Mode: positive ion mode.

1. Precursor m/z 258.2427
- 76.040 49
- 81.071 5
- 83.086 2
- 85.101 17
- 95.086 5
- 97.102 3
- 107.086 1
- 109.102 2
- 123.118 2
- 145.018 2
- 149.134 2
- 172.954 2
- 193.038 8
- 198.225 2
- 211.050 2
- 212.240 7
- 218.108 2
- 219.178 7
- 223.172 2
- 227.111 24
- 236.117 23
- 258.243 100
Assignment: Ion C15H32NO2+, likely [M+H]+ of C15H31NO2; structure open. RT 5.0 min.
Peak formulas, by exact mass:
258.243 = precursor
109.102 = C8H13+ loss of C7H19NO2
97.102 = C7H13+ loss of C8H19NO2
95.086 = C7H11+ loss of C8H21NO2
85.101 = C6H13+ loss of C9H19NO2
83.086 = C6H11+ loss of C9H21NO2
81.071 = C6H9+ loss of C9H23NO2
76.040 = C2H6NO2+ loss of C13H26

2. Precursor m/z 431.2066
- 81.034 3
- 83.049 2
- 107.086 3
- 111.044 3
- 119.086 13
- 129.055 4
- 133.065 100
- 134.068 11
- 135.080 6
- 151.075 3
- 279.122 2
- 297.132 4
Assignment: Ion C24H31O7+, likely [M+H]+ of C24H30O7; structure open. Class: Benzene and substituted derivatives. RT 5.1 min.
Peak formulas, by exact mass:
297.132 = C15H21O6+ loss of C9H10O
135.080 = C9H11O+
133.065 = C9H9O+
119.086 = C9H11+

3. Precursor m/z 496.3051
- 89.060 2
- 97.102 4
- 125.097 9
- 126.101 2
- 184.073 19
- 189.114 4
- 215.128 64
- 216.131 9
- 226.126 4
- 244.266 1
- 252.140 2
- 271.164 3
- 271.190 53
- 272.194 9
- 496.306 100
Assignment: Unknown. RT 5.1 min.

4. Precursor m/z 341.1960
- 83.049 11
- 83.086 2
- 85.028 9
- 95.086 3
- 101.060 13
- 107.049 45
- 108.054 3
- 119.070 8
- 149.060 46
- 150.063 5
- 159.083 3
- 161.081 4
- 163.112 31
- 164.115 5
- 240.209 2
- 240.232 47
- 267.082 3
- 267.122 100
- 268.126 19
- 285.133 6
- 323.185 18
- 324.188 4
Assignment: Ion C18H29O6+, likely [M+H]+ of C18H28O6; structure open. RT 5.1 min.
Peak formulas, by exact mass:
323.185 = C18H27O5+ loss of H2O
285.133 = C14H21O6+ loss of C4H8
267.122 = C14H19O5+ loss of C4H10O
163.112 = C11H15O+ loss of C7H14O5
149.060 = C9H9O2+ loss of C9H20O4
119.070 = C5H11O3+
107.049 = C7H7O+
101.060 = C5H9O2+
85.028 = C4H5O2+
83.049 = C5H7O+
Structure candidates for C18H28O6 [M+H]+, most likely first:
CC(C)(C)c1cc(CCC(=O)OCC(CO)(CO)CO)ccc1O (in silico) 0.21
none of these 0.79

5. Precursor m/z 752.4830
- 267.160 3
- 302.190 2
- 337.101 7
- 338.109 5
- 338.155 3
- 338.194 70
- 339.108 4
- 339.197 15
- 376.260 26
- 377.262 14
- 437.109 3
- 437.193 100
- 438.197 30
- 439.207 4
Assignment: No annotation. RT 5.1 min.

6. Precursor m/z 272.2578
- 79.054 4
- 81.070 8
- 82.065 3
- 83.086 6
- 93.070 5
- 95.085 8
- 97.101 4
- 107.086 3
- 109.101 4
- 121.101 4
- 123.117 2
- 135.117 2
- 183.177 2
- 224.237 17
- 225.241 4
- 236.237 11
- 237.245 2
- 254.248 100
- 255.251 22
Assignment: Level 3: related to SPB 18:1;O2, with -C2H4 (-28.0313 Da). That gives C16H33NO2 ([M+H]+). The formula is firmer than the structure. RT 5.1 min.
Peak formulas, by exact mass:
254.248 = C16H32NO+ loss of H2O
236.237 = C16H30N+ loss of 2 H2O
224.237 = C15H30N+ loss of CH4O2
109.101 = C8H13+ loss of C8H21NO2
107.086 = C8H11+ loss of C8H23NO2
97.101 = C7H13+ loss of C9H21NO2
95.085 = C7H11+ loss of C9H23NO2
93.070 = C7H9+ loss of C9H25NO2
83.086 = C6H11+ loss of C10H23NO2
82.065 = C5H8N+ loss of C11H26O2
81.070 = C6H9+ loss of C10H25NO2
79.054 = C6H7+ loss of C10H27NO2

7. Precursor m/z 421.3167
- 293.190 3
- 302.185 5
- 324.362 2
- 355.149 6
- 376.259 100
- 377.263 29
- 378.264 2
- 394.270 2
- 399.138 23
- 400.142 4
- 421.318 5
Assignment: Unassigned. RT 5.1 min.

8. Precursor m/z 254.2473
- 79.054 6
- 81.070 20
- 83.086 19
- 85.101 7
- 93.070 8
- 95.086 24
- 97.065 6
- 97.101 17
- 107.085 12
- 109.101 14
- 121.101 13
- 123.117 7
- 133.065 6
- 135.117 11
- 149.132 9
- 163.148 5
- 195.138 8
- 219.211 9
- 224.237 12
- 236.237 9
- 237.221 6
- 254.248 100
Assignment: Composition C16H32NO+; not identified further. RT 5.1 min.
Peak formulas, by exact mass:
254.248 = precursor
237.221 = C16H29O+ loss of NH3
236.237 = C16H30N+ loss of H2O
224.237 = C15H30N+ loss of CH2O
219.211 = C16H27+ loss of H2O + NH3
109.101 = C8H13+ loss of C8H19NO
107.085 = C8H11+ loss of C8H21NO
97.101 = C7H13+ loss of C9H19NO
97.065 = C6H9O+ loss of C10H23N
95.086 = C7H11+ loss of C9H21NO
93.070 = C7H9+ loss of C9H23NO
85.101 = C6H13+ loss of C10H19NO
83.086 = C6H11+ loss of C10H21NO
81.070 = C6H9+ loss of C10H23NO
79.054 = C6H7+ loss of C10H25NO

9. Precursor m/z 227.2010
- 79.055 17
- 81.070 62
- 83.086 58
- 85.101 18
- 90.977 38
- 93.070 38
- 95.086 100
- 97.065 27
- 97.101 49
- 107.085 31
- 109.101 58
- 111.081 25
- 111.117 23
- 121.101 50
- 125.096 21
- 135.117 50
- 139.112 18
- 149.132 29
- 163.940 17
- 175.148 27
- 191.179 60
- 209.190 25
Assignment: Ion C14H27O2+, likely [M+H]+ of C14H26O2; structure open. RT 5.2 min.
Peak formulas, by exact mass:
209.190 = C14H25O+ loss of H2O
191.179 = C14H23+ loss of 2 H2O
175.148 = C13H19+ loss of CH8O2
149.132 = C11H17+ loss of C3H10O2
139.112 = C9H15O+ loss of C5H12O
125.096 = C8H13O+ loss of C6H14O
111.117 = C8H15+ loss of C6H12O2
111.081 = C7H11O+ loss of C7H16O
109.101 = C8H13+ loss of C6H14O2
107.085 = C8H11+ loss of C6H16O2
97.101 = C7H13+ loss of C7H14O2
97.065 = C6H9O+ loss of C8H18O
95.086 = C7H11+ loss of C7H16O2
93.070 = C7H9+ loss of C7H18O2
85.101 = C6H13+ loss of C8H14O2
83.086 = C6H11+ loss of C8H16O2
81.070 = C6H9+ loss of C8H18O2
79.055 = C6H7+ loss of C8H20O2
Structure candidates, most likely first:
delta-Tetradecalactone, CCCCCCCCCC1CCCC(=O)O1 as [M+H]+ 0.13
gamma-Tetradecalactone, CCCCCCCCCCC1CCC(=O)O1 as [M+H]+ 0.07
hydroxytetradecanoate, CCCCCCCCCCCC(O)CC(=O)O as [M+H-H2O]+ 0.06
none of these 0.74

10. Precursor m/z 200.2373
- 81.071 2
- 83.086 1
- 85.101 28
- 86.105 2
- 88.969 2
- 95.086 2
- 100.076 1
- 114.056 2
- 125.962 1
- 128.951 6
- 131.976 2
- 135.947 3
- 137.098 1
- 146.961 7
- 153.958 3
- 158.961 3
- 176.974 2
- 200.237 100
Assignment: Composition C13H30N+; not identified further. Class: Organonitrogen compounds. RT 5.2 min.
Peak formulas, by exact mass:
200.237 = precursor
85.101 = C6H13+ loss of C7H17N

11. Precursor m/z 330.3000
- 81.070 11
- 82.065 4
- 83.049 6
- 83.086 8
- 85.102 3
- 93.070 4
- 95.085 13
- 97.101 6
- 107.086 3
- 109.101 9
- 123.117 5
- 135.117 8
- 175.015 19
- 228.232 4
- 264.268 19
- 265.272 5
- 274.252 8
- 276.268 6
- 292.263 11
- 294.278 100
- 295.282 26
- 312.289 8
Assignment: Ion C19H40NO3+, likely [M+H]+ of C19H39NO3; structure open. RT 5.2 min.
Peak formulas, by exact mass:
312.289 = C19H38NO2+ loss of H2O
294.278 = C19H36NO+ loss of 2 H2O
276.268 = C19H34N+ loss of 3 H2O
264.268 = C18H34N+ loss of CH6O3
109.101 = C8H13+
97.101 = C7H13+
95.085 = C7H11+
83.086 = C6H11+
83.049 = C5H7O+
82.065 = C5H8N+
81.070 = C6H9+
Structure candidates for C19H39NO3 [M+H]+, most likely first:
Penaresidin A, CCC(C)C(O)CCCCCCCCCCC1NC(CO)C1O 0.05
CCC(C)CC(O)CCCCCCCCCC1NC(CO)C1O 0.03
none of these 0.92

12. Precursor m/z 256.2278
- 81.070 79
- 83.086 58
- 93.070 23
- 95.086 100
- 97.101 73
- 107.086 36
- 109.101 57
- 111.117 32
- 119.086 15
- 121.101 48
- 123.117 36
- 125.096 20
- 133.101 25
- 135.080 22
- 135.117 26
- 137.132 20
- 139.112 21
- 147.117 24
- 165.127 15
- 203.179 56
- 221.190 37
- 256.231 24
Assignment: Composition C15H30NO2+; not identified further. RT 5.2 min.
Peak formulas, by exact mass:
221.190 = C15H25O+ loss of H2O + NH3
203.179 = C15H23+ loss of 2 H2O + NH3
139.112 = C9H15O+ loss of C6H15NO
137.132 = C10H17+ loss of C5H13NO2
135.080 = C9H11O+ loss of C6H19NO
133.101 = C10H13+ loss of C5H17NO2
125.096 = C8H13O+ loss of C7H17NO
119.086 = C9H11+ loss of C6H19NO2
111.117 = C8H15+ loss of C7H15NO2
109.101 = C8H13+ loss of C7H17NO2
107.086 = C8H11+ loss of C7H19NO2
97.101 = C7H13+ loss of C8H17NO2
95.086 = C7H11+ loss of C8H19NO2
93.070 = C7H9+ loss of C8H21NO2
83.086 = C6H11+ loss of C9H19NO2
81.070 = C6H9+ loss of C9H21NO2

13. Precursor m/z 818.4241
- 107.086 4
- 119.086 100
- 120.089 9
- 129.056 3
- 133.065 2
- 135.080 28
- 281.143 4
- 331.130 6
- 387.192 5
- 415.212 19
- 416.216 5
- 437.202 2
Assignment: No confident match or formula. RT 5.3 min.

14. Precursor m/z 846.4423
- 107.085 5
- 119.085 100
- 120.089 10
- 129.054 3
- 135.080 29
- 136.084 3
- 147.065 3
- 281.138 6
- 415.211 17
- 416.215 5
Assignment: Unknown. RT 5.3 min.

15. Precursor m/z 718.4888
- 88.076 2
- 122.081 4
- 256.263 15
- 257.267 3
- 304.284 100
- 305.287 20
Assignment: Unknown. RT 5.3 min.

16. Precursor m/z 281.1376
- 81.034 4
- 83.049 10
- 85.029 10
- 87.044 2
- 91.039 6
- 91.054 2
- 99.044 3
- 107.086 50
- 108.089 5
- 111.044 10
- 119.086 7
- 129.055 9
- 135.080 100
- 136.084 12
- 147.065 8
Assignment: Composition C15H21O5+; not identified further. RT 5.3 min.
Peak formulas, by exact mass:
147.065 = C6H11O4+ loss of C9H10O
135.080 = C9H11O+ loss of C6H10O4
129.055 = C6H9O3+ loss of C9H12O2
119.086 = C9H11+ loss of C6H10O5
111.044 = C6H7O2+ loss of C9H14O3
107.086 = C8H11+ loss of C7H10O5
91.039 = C3H7O3+ loss of C12H14O2
85.029 = C4H5O2+ loss of C11H16O3
83.049 = C5H7O+ loss of C10H14O4
81.034 = C5H5O+
Structure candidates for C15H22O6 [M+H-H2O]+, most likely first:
Cc1ccc(C2OC(CO)C(O)C(C(O)CO)O2)cc1C 0.09
Cc1ccc(C2OCC(O)C(C(O)C(O)CO)O2)c(C)c1 0.05
none of these 0.86

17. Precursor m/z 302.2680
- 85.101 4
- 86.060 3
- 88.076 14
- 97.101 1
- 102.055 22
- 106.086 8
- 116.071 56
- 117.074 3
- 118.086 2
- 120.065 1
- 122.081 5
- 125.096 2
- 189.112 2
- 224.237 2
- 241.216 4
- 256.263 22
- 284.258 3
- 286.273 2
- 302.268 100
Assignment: Composition C17H36NO3+; not identified further. RT 5.4 min.
Peak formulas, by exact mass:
302.268 = precursor
284.258 = C17H34NO2+ loss of H2O
256.263 = C16H34NO+ loss of CH2O2
241.216 = C15H29O2+ loss of C2H7NO
224.237 = C15H30N+ loss of C2H6O3
122.081 = C4H12NO3+ loss of C13H24
116.071 = C5H10NO2+ loss of C12H26O
106.086 = C4H12NO2+ loss of C13H24O
102.055 = C4H8NO2+
88.076 = C4H10NO+
86.060 = C4H8NO+
85.101 = C6H13+

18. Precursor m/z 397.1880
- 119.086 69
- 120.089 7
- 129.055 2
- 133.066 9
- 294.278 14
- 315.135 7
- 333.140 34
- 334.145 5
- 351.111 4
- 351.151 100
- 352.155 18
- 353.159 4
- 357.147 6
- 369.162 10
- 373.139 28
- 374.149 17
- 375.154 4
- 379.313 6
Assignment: Not annotated. RT 5.4 min.

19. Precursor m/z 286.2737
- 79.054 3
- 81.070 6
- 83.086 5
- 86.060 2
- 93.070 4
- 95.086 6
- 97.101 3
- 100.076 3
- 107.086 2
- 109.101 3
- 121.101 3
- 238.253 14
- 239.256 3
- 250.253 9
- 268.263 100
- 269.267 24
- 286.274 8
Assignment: Composition C17H36NO2+; not identified further. RT 5.5 min.
Peak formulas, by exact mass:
286.274 = precursor
268.263 = C17H34NO+ loss of H2O
250.253 = C17H32N+ loss of 2 H2O
238.253 = C16H32N+ loss of CH4O2
95.086 = C7H11+ loss of C10H25NO2
83.086 = C6H11+
81.070 = C6H9+

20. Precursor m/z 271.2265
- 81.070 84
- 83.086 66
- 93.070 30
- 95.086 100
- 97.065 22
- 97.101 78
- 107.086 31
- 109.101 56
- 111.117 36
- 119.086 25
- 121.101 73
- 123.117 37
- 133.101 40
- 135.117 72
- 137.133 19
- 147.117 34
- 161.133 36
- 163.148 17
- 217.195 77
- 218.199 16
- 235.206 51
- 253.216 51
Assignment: Level 3: related to the [M+H]+ ion of 12-Hydroxy lauric acid, O=C(O)CCCCCCCCCCCO, with +C4H6 (+54.0470 Da). Ion C16H31O3+, neutral C16H30O3. The formula is firmer than the structure. RT 5.5 min.
Peak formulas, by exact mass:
253.216 = C16H29O2+ loss of H2O
235.206 = C16H27O+ loss of 2 H2O
217.195 = C16H25+ loss of 3 H2O
147.117 = C11H15+ loss of C5H16O3
137.133 = C10H17+ loss of C6H14O3
133.101 = C10H13+ loss of C6H18O3
111.117 = C8H15+ loss of C8H16O3
109.101 = C8H13+ loss of C8H18O3
107.086 = C8H11+ loss of C8H20O3
97.101 = C7H13+ loss of C9H18O3
97.065 = C6H9O+ loss of C10H22O2
95.086 = C7H11+ loss of C9H20O3
93.070 = C7H9+ loss of C9H22O3
83.086 = C6H11+ loss of C10H20O3
81.070 = C6H9+ loss of C10H22O3

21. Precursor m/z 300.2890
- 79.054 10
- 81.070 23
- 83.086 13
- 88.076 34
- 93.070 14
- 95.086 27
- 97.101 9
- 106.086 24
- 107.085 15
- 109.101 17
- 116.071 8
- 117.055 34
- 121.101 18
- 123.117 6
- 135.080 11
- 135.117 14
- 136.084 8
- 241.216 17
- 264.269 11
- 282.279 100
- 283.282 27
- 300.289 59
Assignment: Composition C18H38NO2+; not identified further. RT 5.5 min.
Peak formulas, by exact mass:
300.289 = precursor
282.279 = C18H36NO+ loss of H2O
264.269 = C18H34N+ loss of 2 H2O
241.216 = C15H29O2+ loss of C3H9N
116.071 = C5H10NO2+ loss of C13H28
109.101 = C8H13+ loss of C10H25NO2
107.085 = C8H11+ loss of C10H27NO2
106.086 = C4H12NO2+ loss of C14H26
97.101 = C7H13+
95.086 = C7H11+
93.070 = C7H9+
88.076 = C4H10NO+
83.086 = C6H11+
81.070 = C6H9+
79.054 = C6H7+

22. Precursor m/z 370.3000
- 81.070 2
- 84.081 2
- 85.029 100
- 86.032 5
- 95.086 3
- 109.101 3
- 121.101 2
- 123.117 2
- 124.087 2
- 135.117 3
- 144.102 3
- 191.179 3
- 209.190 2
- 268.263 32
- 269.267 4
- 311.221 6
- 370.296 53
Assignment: No confident match or formula. RT 5.5 min.

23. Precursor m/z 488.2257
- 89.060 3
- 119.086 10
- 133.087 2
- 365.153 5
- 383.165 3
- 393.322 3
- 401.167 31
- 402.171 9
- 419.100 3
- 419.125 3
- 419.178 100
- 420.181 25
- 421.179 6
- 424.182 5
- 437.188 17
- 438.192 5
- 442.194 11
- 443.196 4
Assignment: No annotation. RT 5.5 min.

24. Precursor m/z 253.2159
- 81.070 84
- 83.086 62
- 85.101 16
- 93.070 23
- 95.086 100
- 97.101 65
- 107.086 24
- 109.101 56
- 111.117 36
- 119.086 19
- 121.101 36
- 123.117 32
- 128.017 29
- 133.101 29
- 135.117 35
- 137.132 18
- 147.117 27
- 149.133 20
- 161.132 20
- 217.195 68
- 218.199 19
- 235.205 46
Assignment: Composition C16H29O2+; not identified further. Class: Fatty Acyls. RT 5.6 min.
Peak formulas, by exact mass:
235.205 = C16H27O+ loss of H2O
217.195 = C16H25+ loss of 2 H2O
149.133 = C11H17+ loss of C5H12O2
137.132 = C10H17+ loss of C6H12O2
133.101 = C10H13+ loss of C6H16O2
119.086 = C9H11+ loss of C7H18O2
111.117 = C8H15+ loss of C8H14O2
109.101 = C8H13+ loss of C8H16O2
107.086 = C8H11+ loss of C8H18O2
97.101 = C7H13+ loss of C9H16O2
95.086 = C7H11+ loss of C9H18O2
93.070 = C7H9+ loss of C9H20O2
85.101 = C6H13+ loss of C10H16O2
83.086 = C6H11+ loss of C10H18O2
81.070 = C6H9+ loss of C10H20O2

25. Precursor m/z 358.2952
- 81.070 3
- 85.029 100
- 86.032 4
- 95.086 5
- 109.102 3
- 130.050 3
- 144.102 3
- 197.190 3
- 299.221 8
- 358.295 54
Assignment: acylcarnitine; CAR 13:0; C20H39NO4; [M+H]+. RT 5.6 min.
Peak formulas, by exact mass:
358.295 = precursor
299.221 = C17H31O4+ loss of C3H9N
95.086 = C7H11+
85.029 = C4H5O2+

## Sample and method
Listed for the study as a whole: Homo sapiens, Propionibacterium acnes
MS platform: Q Exactive
Study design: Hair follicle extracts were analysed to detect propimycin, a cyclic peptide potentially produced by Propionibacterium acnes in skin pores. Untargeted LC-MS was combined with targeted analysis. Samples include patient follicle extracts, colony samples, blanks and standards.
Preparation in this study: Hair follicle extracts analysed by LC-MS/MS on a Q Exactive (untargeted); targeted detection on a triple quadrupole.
Project: hair follicles propimycin detection
